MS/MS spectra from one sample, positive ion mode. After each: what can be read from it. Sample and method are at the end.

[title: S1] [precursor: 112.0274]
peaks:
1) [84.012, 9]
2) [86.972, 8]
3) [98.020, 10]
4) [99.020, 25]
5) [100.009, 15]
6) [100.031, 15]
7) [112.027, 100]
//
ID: No confident match or formula. tR 8.0 min.

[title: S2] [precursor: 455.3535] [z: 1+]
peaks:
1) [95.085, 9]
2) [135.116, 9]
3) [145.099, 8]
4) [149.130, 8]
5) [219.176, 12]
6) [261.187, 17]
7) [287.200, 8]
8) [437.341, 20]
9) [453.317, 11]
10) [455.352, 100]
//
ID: Composition C30H47O3+; not identified further. tR 8.1 min.
Peak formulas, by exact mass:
  95.085 C7H11+
  135.116 C10H15+
  219.176 C15H23O+
  261.187 C17H25O2+
  287.200 C19H27O2+
  437.341 C30H45O2+ (H2O lost)
  455.352 precursor

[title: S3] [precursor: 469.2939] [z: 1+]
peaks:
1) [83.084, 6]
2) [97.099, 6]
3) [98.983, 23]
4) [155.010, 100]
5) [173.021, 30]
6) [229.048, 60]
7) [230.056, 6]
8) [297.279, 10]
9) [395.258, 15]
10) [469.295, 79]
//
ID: Lipid LPG O-16:1 (C22H45O8P, [M+H]+); chains and positions are not fixed. tR 8.2 min.
Peak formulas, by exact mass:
  83.084 C6H11+
  98.983 H4O4P+
  155.010 C3H8O5P+
  173.021 C3H10O6P+
  297.279 C19H37O2+
  395.258 C19H40O6P+ (C3H6O2 lost)
  469.295 precursor

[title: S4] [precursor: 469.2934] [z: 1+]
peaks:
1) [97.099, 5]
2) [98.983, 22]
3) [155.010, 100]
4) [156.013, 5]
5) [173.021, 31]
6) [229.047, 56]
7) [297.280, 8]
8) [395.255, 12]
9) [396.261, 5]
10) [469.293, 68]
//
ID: Lipid LPG O-16:1 (C22H45O8P, [M+H]+); chains and positions are not fixed. tR 8.3 min.
Peak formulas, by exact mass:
  98.983 H4O4P+
  155.010 C3H8O5P+
  173.021 C3H10O6P+
  297.280 C19H37O2+
  395.255 C19H40O6P+ (C3H6O2 lost)
  469.293 precursor

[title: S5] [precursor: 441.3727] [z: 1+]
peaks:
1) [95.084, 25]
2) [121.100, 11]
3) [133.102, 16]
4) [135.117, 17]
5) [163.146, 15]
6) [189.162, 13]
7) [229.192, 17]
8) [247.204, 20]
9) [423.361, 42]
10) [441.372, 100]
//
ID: Composition C30H49O2+; not identified further. tR 8.3 min.
Peak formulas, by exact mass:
  95.084 C7H11+
  121.100 C9H13+
  133.102 C10H13+
  135.117 C10H15+
  189.162 C14H21+
  247.204 C17H27O+
  423.361 C30H47O+ (H2O lost)
  441.372 precursor

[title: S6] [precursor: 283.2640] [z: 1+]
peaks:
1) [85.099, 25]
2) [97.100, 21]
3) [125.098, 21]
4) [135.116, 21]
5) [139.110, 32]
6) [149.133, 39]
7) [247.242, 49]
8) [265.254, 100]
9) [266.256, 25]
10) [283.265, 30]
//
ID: Composition C18H35O2+; not identified further. tR 8.5 min.
Peak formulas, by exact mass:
  97.100 C7H13+
  135.116 C10H15+
  139.110 C9H15O+
  149.133 C11H17+
  247.242 C18H31+ (2 H2O lost)
  265.254 C18H33O+ (H2O lost)
  283.265 precursor

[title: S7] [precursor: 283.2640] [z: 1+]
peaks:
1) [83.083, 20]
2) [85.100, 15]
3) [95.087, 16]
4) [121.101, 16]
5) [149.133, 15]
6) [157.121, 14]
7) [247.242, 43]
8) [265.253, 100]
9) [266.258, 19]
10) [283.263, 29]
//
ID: Composition C18H35O2+; not identified further. tR 8.5 min.
Peak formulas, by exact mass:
  85.100 C6H13+
  95.087 C7H11+
  121.101 C9H13+
  149.133 C11H17+
  157.121 C9H17O2+
  247.242 C18H31+ (2 H2O lost)
  265.253 C18H33O+ (H2O lost)
  283.263 precursor

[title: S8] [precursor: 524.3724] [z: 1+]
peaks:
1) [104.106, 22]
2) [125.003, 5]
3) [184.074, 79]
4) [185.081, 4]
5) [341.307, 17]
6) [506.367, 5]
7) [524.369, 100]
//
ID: LPC 18:0, C26H54NO7P, [M+H]+; lysophosphatidylcholine by its class-specific fragments. tR 8.5 min.
Peak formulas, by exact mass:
  104.106 C5H14NO+
  341.307 C21H41O3+
  524.369 precursor

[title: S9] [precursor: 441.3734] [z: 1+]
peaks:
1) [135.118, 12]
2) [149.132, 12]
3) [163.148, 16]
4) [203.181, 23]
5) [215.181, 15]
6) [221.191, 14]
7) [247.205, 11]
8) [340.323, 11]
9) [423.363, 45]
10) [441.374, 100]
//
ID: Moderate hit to Soyaspongenol C, CC1(C)C=CC2(C)CCC3(C)C(=CCC4C5(C)CCC(O)C(C)(CO)C5CCC43C)C2C1; C30H48O2 as [M+H]+. The formula is firmer than the structure. tR 8.6 min.
Peak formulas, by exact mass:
  135.118 C10H15+
  149.132 C11H17+
  163.148 C12H19+
  203.181 C15H23+
  215.181 C16H23+
  221.191 C15H25O+
  247.205 C17H27O+
  423.363 C30H47O+ (H2O lost)
  441.374 precursor

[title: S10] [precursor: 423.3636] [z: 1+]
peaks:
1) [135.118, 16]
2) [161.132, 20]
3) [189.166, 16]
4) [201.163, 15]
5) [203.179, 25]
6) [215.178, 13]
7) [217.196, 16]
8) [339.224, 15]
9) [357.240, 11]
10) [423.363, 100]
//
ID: Composition C30H47O+; not identified further. Likely class: Prenol lipids. tR 8.6 min.
Peak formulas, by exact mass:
  135.118 C10H15+
  161.132 C12H17+
  189.166 C14H21+
  201.163 C15H21+
  203.179 C15H23+
  215.178 C16H23+
  217.196 C16H25+
  423.363 precursor

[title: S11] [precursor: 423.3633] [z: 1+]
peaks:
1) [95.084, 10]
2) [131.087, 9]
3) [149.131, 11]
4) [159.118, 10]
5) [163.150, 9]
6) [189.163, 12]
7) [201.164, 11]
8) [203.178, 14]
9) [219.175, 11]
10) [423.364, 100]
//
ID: Composition C30H47O+; not identified further. tR 8.6 min.
Peak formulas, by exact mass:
  95.084 C7H11+
  131.087 C10H11+
  149.131 C11H17+
  159.118 C12H15+
  189.163 C14H21+
  201.164 C15H21+
  203.178 C15H23+
  219.175 C15H23O+
  423.364 precursor

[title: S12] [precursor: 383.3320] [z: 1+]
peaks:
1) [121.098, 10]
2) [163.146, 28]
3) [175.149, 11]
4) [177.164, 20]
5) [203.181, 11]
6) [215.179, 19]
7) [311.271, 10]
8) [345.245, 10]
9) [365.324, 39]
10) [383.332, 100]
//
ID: Composition C27H43O+; not identified further. tR 8.6 min.
Peak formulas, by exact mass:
  175.149 C13H19+
  177.164 C13H21+
  203.181 C15H23+
  215.179 C16H23+
  311.271 C23H35+ (C4H8O lost)
  365.324 C27H41+ (H2O lost)

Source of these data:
Organism or sample type: Mus musculus
Instrument: maXis
Preparation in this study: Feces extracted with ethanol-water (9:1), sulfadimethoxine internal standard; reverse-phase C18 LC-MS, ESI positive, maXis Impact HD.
This injection: material: feces; extract: ethanol-water (9:1); genotype: Iga knockout; health: NASH, adenomas, no IgA; method: reverse phase C18, ESI positive, maXis Impact HD; time: 11 months; treatment: normal chow diet; antibiotics: none; strain: C57Bl/6
Project: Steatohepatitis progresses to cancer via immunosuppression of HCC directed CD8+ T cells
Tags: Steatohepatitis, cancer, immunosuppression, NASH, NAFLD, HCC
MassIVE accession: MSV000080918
